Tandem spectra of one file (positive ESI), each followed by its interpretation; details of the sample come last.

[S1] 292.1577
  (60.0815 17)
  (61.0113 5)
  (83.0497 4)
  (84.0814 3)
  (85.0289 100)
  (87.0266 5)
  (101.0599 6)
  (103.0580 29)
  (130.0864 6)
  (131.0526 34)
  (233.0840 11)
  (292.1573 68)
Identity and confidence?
C13H26NO4S+; most likely C13H26NO4S as [M]+. No structure assigned. Likely class: Fatty Acyls. Estimated probability 0.97. tR 2.8 min.
Annotated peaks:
- 292.1573 precursor
- 233.0840 C10H17O4S+ loss of C3H9N
- 131.0526 C6H11OS+
- 130.0864 C6H12NO2+
- 103.0580 C5H11S+
- 101.0599 C5H9O2+
- 87.0266 C4H7S+
- 85.0289 C4H5O2+
- 61.0113 C2H5S+
- 60.0815 C3H10N+
Structure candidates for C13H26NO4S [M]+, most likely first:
- CSCCCCC(=O)OC(CC(=O)O)C[N+](C)(C)C (in silico), p=22%
- other, p=78%

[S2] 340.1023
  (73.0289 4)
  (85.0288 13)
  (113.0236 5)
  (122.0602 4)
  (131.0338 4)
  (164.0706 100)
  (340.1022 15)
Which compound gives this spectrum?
Composition C15H18NO8+; not identified further. Likely class: Organooxygen compounds. Estimated probability 1.00. tR 2.9 min.
Annotated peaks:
- 340.1022 precursor
- 164.0706 C9H10NO2+
- 122.0602 C7H8NO+
- 113.0236 C5H5O3+
- 85.0288 C4H5O2+
- 73.0289 C3H5O2+

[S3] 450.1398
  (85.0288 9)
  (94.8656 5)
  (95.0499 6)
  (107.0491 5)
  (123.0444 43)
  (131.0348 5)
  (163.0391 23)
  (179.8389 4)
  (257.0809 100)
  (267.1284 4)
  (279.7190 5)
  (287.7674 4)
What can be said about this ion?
C21H24NO10+; most likely C21H20O10 as [M+NH4]+. No structure assigned. Likely class: Isoflavonoids. Estimated probability 0.98. tR 3.5 min.
Annotated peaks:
- 257.0809 C15H13O4+
- 163.0391 C9H7O3+
- 131.0348 C5H7O4+
- 123.0444 C7H7O2+
- 107.0491 C7H7O+
- 95.0499 C6H7O+
- 85.0288 C4H5O2+
Structure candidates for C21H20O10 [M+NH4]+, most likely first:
- O=C1c2ccc(O)cc2OCC1c1ccc(OC2OC(C(=O)O)C(O)C(O)C2O)cc1 (in silico), p=18%
- Dihydrodaidzein 7-O-glucuronide, O=C1c2ccc(OC3OC(C(=O)O)C(O)C(O)C3O)cc2OCC1c1ccc(O)cc1, p=11%
- other, p=71%

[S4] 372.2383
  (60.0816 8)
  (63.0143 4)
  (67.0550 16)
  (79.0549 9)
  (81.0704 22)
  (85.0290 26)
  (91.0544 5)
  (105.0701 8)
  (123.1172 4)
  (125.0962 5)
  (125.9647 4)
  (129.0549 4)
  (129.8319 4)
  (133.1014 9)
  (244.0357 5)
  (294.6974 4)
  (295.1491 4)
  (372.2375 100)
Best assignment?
Level 3: CAR 12:2;O2 | C19H33NO6 | [M+H]+. tR 3.6 min.
Annotated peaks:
- 372.2375 precursor
- 133.1014 C10H13+
- 129.0549 C6H9O3+
- 125.0962 C8H13O+
- 123.1172 C9H15+
- 105.0701 C8H9+
- 91.0544 C7H7+
- 85.0290 C4H5O2+
- 81.0704 C6H9+
- 79.0549 C6H7+
- 67.0550 C5H7+
- 60.0816 C3H10N+

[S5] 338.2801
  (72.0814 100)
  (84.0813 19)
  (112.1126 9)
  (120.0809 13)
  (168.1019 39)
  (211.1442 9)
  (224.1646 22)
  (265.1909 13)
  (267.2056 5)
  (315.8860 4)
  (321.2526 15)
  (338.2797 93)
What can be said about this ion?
Composition C19H36N3O2+; not identified further. Estimated probability 0.99. tR 3.7 min.
Annotated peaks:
- 338.2797 precursor
- 265.1909 C15H25N2O2+ loss of C4H11N
- 224.1646 C13H22NO2+
- 211.1442 C11H19N2O2+
- 168.1019 C9H14NO2+
- 120.0809 C8H10N+
- 112.1126 C7H14N+
- 84.0813 C5H10N+
- 72.0814 C4H10N+

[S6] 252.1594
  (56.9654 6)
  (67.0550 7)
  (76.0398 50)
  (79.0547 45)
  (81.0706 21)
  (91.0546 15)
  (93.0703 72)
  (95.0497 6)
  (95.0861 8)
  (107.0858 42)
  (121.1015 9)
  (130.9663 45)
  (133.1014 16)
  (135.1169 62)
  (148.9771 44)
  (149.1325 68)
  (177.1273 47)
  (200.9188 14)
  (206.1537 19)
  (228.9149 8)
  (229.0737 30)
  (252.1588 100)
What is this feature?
Composition C14H22NO3+; not identified further. Likely class: Carboxylic acids and derivatives. Estimated probability 0.94. tR 3.9 min.
Annotated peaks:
- 252.1588 precursor
- 206.1537 C13H20NO+ loss of CH2O2
- 177.1273 C12H17O+ loss of C2H5NO2
- 149.1325 C11H17+
- 135.1169 C10H15+
- 133.1014 C10H13+
- 121.1015 C9H13+
- 107.0858 C8H11+
- 95.0861 C7H11+
- 95.0497 C6H7O+
- 93.0703 C7H9+
- 91.0546 C7H7+
- 81.0706 C6H9+
- 79.0547 C6H7+
- 76.0398 C2H6NO2+
- 67.0550 C5H7+
Structure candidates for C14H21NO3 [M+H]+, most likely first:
- 2-[[2-(2-adamantyl)acetyl]amino]acetic acid, O=C(O)CNC(=O)CC1C2CC3CC(C2)CC1C3, p=21%
- other, p=79%

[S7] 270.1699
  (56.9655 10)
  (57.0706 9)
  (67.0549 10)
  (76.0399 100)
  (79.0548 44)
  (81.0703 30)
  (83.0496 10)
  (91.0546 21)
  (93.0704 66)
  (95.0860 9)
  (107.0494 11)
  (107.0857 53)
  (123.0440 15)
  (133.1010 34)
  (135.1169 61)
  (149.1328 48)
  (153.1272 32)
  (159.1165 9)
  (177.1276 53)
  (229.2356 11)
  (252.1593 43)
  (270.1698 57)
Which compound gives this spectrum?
C14H24NO4+; most likely C14H23NO4 as [M+H]+. No structure assigned. Likely class: Carboxylic acids and derivatives. Estimated probability 0.71. tR 3.9 min.
Annotated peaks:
- 270.1698 precursor
- 252.1593 C14H22NO3+ loss of H2O
- 177.1276 C12H17O+ loss of C2H7NO3
- 159.1165 C12H15+
- 153.1272 C10H17O+
- 149.1328 C11H17+
- 135.1169 C10H15+
- 133.1010 C10H13+
- 123.0440 C7H7O2+
- 107.0857 C8H11+
- 107.0494 C7H7O+
- 95.0860 C7H11+
- 93.0704 C7H9+
- 91.0546 C7H7+
- 83.0496 C5H7O+
- 81.0703 C6H9+
- 79.0548 C6H7+
- 76.0399 C2H6NO2+
- 67.0549 C5H7+
- 57.0706 C4H9+
Structure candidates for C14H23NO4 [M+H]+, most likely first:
- CCCCCC1C(=O)CCC1CC(=O)NCC(=O)O (in silico), p=12%
- other, p=88%

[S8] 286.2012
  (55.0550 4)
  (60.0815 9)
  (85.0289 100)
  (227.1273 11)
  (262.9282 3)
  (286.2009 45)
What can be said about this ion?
Composition C15H28NO4+; not identified further. Likely class: Fatty Acyls. Estimated probability 1.00. tR 3.9 min.
Annotated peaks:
- 286.2009 precursor
- 85.0289 C4H5O2+
- 60.0815 C3H10N+

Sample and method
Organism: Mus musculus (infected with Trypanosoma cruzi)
Acquired on: Q Exactive
Study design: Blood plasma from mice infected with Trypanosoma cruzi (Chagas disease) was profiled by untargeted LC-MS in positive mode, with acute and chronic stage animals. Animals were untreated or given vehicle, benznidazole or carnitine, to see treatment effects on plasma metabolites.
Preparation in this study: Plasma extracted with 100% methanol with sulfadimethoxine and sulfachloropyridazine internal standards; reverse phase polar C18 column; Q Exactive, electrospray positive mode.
Extract: methanol (100%)
Method: polar C18, positive mode, Q Exactive
Latitude and longitude as deposited: 35.19 N, 97.44 W
Treatment: carnitine
Material: blood plasma
Health: acute Chagas disease
Project: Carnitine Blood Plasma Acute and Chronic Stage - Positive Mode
